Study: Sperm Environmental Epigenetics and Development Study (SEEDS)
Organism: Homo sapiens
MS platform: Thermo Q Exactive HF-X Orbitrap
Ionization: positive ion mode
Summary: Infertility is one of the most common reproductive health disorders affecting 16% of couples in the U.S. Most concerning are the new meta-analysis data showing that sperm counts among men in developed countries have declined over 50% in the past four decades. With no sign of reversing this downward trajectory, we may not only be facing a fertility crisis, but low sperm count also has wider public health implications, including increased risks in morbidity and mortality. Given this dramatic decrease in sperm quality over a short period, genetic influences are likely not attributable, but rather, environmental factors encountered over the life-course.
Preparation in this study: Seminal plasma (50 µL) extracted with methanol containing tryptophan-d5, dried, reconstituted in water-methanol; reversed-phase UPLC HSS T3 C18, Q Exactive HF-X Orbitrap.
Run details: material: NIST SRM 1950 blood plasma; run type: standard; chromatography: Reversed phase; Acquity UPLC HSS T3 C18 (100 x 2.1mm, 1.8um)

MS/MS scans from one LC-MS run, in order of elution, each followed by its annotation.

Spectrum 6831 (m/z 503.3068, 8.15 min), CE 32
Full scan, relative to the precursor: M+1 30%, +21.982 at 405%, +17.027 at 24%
intense (40-100%): m/z 89.060 [C4H9O2+ (*CCOCCO)], 133.086 [C6H13O3+ (*CCOCCOCCO)]
moderate (10-40%): m/z 177.111
faint (0-10%): m/z 56.965, 148.842, 260.001, 290.195
Assignment: C22H46O12, seen as [M+H]+; assigned to undecaethylene glycol, OCCOCCOCCOCCOCCOCCOCCOCCOCCOCCOCCO. Likely class: Organooxygen compounds. Confidence 0.93.
Ranked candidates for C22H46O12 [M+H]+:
- undecaethylene glycol, OCCOCCOCCOCCOCCOCCOCCOCCOCCOCCOCCO 0.93
- something else 0.07

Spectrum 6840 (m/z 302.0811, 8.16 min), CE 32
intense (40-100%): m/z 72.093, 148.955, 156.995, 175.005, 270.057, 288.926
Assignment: No annotation.

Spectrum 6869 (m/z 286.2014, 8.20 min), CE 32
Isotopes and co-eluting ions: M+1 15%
intense (40-100%): m/z 85.029 [C4H5O2+], 286.201 [C15H28NO4+ (precursor)]
moderate (10-40%): m/z 227.128 [C12H19O4+ loss of C3H9N]
faint (0-10%): m/z 60.081 [C3H10N+], 97.102 [C7H13+]
Assignment: The ion is C15H28NO4+. Likely class: Fatty Acyls. Confidence 1.00.

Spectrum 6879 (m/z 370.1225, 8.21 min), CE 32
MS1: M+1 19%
intense (40-100%): m/z 221.108 [C15H13N2+], 322.155 [C19H20N3O2+ loss of OS], 370.122 [C19H20N3O3S+ (precursor)]
faint (0-10%): m/z 84.081 [C5H10N+], 247.124 [C17H15N2+], 269.073, 324.116 [C18H18N3OS+ loss of CH2O2]
Assignment: C19H20N3O3S+; most likely C19H19N3O3S as [M+H]+. No structure assigned. Likely class: Benzothiazepines. Confidence 0.97.
Ranked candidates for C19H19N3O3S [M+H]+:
- O=C(O)CN1CCN(C2=Nc3ccccc3S(=O)c3ccccc32)CC1 (in silico) 0.22
- something else 0.78

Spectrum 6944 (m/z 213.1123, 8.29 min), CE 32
intense (40-100%): m/z 135.081 [C9H11O+ loss of C2H6O3], 153.091 [C9H13O2+ loss of C2H4O2], 181.086 [C10H13O3+ loss of CH4O], 198.986
moderate (10-40%): m/z 88.076, 139.075 [C8H11O2+ loss of C3H6O2], 168.975, 183.913, 201.922, 213.111 [C11H17O4+ (precursor)]
faint (0-10%): m/z 84.960, 93.070 [C7H9+], 101.060 [C5H9O2+], 129.056 [C6H9O3+ loss of C5H8O], 134.976, 159.013, 163.075 [C10H11O2+ loss of CH6O2], 168.925, 182.991, 195.100, 199.098, 203.937
Assignment: The ion is C11H17O4+. Confidence 0.98.
